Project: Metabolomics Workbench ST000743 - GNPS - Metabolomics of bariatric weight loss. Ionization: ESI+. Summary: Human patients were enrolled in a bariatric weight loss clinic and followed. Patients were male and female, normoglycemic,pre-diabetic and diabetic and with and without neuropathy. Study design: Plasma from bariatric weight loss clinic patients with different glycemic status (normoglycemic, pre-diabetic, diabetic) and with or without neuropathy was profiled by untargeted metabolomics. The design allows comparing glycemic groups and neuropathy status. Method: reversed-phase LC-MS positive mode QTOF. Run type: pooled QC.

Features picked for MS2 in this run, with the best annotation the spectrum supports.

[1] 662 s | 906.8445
906.8481	100	precursor
605.5511	60	C39H73O4+
607.5663	39	C39H75O4+
633.5830	12	C41H77O4+
577.5183	8	C37H69O4+
579.5341	2
635.5972	1
Interpretation: Level 3: TG 54:1 | C57H108O6 | [M+NH4]+.

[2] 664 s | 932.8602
932.8629	100	precursor
633.5809	18	C41H77O4+
659.5989	14	C43H79O4+
635.5978	12	C41H79O4+
575.5021	10	C37H67O4+
603.5371	10	C39H71O4+
631.5656	10	C41H75O4+
577.5197	4	C37H69O4+
605.5495	4	C39H73O4+
661.6130	2	C43H81O4+
607.5681	1	C39H75O4+
547.4731	1	C35H63O4+
915.8378	1	C59H111O6+
687.6309	1	C45H83O4+
Interpretation: [M+NH4]+ of TG 56:2, C59H110O6 (rule-based lipid annotation).

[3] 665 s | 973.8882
973.8919	100	precursor
674.6151	10
604.5394	5
673.6078	5	C39H81N2O6+
676.6296	3
603.5350	2	C39H71O4+
956.8790	1
957.0046	1
675.6254	1
576.4943	1
700.6488	1
672.6078	1
601.5198	1	C39H69O4+
702.6234	1
Interpretation: Composition C61H117N2O6+; not identified further. Another ion of the same compound would help confirm this. Estimated probability 0.96.

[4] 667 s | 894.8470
894.8471	100	precursor
607.5657	65	C39H75O4+
579.5349	33	C37H71O4+
593.5488	3	C38H73O4+
621.5829	3
Interpretation: Ion C56H112NO6+, likely [M+NH4]+ of C56H108O6; structure open. Estimated probability 1.00.

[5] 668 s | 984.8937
984.8929	100	precursor
687.6264	17	C45H83O4+
599.5023	11	C39H67O4+
967.8680	8	C63H115O6+
685.6103	5	C45H81O4+
689.6414	3	C45H85O4+
601.5125	1
899.7950	1
661.6008	1
601.5352	1
949.8569	1	C63H113O5+
603.5320	1	C39H71O4+
711.6259	1
Interpretation: [M+NH4]+ of TG 60:4, C63H114O6 (rule-based lipid annotation).

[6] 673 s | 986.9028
986.9105	100	precursor
687.6273	27	C45H83O4+
603.5362	15	C39H71O4+
713.6475	3	C47H85O4+
685.6130	3	C45H81O4+
689.6388	3
969.8828	2	C63H117O6+
577.5160	2	C37H69O4+
575.5066	2
605.5424	1
659.5996	1
664.6306	1
665.6353	1
631.5703	1
Interpretation: Tentative composition C63H120NO6+.

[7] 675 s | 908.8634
908.8611	100	precursor
607.5623	39	C39H75O4+
635.5973	19	C41H79O4+
551.5045	6	C35H67O4+
579.5341	5	C37H71O4+
523.4702	3	C33H63O4+
663.6284	3	C43H83O4+
Interpretation: Level 3: TG 54:0 | C57H110O6 | [M+NH4]+.

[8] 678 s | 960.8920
960.8962	100	precursor
687.6276	16	C45H83O4+
663.6300	15	C43H83O4+
575.5029	14	C37H67O4+
661.6135	11	C43H81O4+
603.5338	9	C39H71O4+
659.5970	4	C43H79O4+
689.6428	2	C45H85O4+
577.5225	1
605.5506	1	C39H73O4+
943.8794	1
Interpretation: Lipid: TG 58:2 (C61H114O6, [M+NH4]+).

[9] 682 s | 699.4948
699.4932	100	precursor
601.5156	22	C37H70NaO4+
579.5352	14	C35H72NaO4+
639.1577	2
617.5110	1
447.2530	1
120.9668	1
592.3716	1
Interpretation: Ion C37H73NaO8P+, likely [M+Na]+ of C37H73O8P; structure open. Likely class: Glycerophospholipids. Estimated probability 0.99.

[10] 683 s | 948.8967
948.8898	100	precursor
675.6287	15	C44H83O4+
649.6088	15	C42H81O4+
577.5195	10	C37H69O4+
677.6469	4	C44H85O4+
651.6088	3
647.5974	3	C42H79O4+
563.5012	2	C36H67O4+
549.4874	2	C35H65O4+
605.5455	1
689.6445	1	C45H85O4+
663.6302	1	C43H83O4+
661.6151	1	C43H81O4+
703.6578	1	C46H87O4+
Interpretation: Lipid: TG 57:1 (C60H114O6, [M+NH4]+).

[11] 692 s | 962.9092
962.9116	100	precursor
689.6450	20	C45H85O4+
663.6298	17	C43H83O4+
577.5196	16	C37H69O4+
661.6160	4	C43H81O4+
605.5519	3	C39H73O4+
691.6630	2	C45H87O4+
549.4935	1
880.7428	1
Interpretation: Lipid: TG 58:1 (C61H116O6, [M+NH4]+).

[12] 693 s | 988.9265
988.9312	100	precursor
689.6417	20	C45H85O4+
603.5342	17	C39H71O4+
691.6600	11	C45H87O4+
687.6312	7	C45H83O4+
715.6659	5
575.5042	4	C37H67O4+
971.9069	1
717.6747	1	C47H89O4+
577.5114	1
Interpretation: Composition C63H122NO6+; not identified further. Estimated probability 1.00.

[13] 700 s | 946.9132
946.9116	100	precursor
647.6305	92	C43H83O3+
673.6473	52	C45H85O3+
929.8890	16	C61H117O5+
577.5185	9	C37H69O4+
603.5329	6
645.6165	5	C43H81O3+
675.6650	4
Interpretation: Tentative composition C61H120NO5+.

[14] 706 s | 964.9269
964.9243	100	precursor
691.6581	25	C45H87O4+
663.6277	18	C43H83O4+
579.5346	13	C37H71O4+
551.5048	6	C35H67O4+
607.5636	3	C39H75O4+
635.5963	1
879.7417	1
Interpretation: triacylglycerol; TG 58:0; C61H118O6; [M+NH4]+.

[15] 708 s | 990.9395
990.9415	100	precursor
691.6550	20
689.6419	12	C45H85O4+
605.5499	11	C39H73O4+
717.6749	11	C47H89O4+
577.5204	9	C37H69O4+
633.5817	1
661.6160	1
Interpretation: [M+NH4]+ of TG 60:1, C63H120O6 (rule-based lipid annotation).

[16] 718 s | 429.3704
429.3709	100	precursor
165.0901	15	C10H13O2+
163.1108	3	C11H15O+
205.1220	2	C13H17O2+
191.1054	2	C12H15O2+
177.0909	1	C11H13O2+
219.1360	1
401.3398	1	C27H45O2+
411.3585	1
149.0941	1
175.1098	1
303.2305	1	C20H31O2+
383.3304	1	C27H43O+
201.1256	1
Interpretation: Composition C29H49O2+; not identified further. Likely class: Prenol lipids. Estimated probability 0.99.
Chance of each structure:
  12% Cc1c(C)c2c(c(C)c1O)C=CC(C)(CCCC(C)CCCC(C)CCCC(C)C)O2 as [M+H]+
  9% Tocopherylquinone, CC1=C(C)C(=O)C(CCC(C)(O)CCCC(C)CCCC(C)CCCC(C)C)=C(C)C1=O as [M+H-H2O]+
  4% Cc1c(C)c2c(c(C)c1O)CCC(C)(CCCC(C)CCCC(C)CCCC(C)(C)O)O2 as [M+H-H2O]+
  3% 13-hydroxy-alpha-tocopherol, Cc1c(C)c2c(c(C)c1O)CCC(C)(CCCC(C)CCCC(C)CCCC(C)CO)O2 as [M+H-H2O]+
  72% not listed
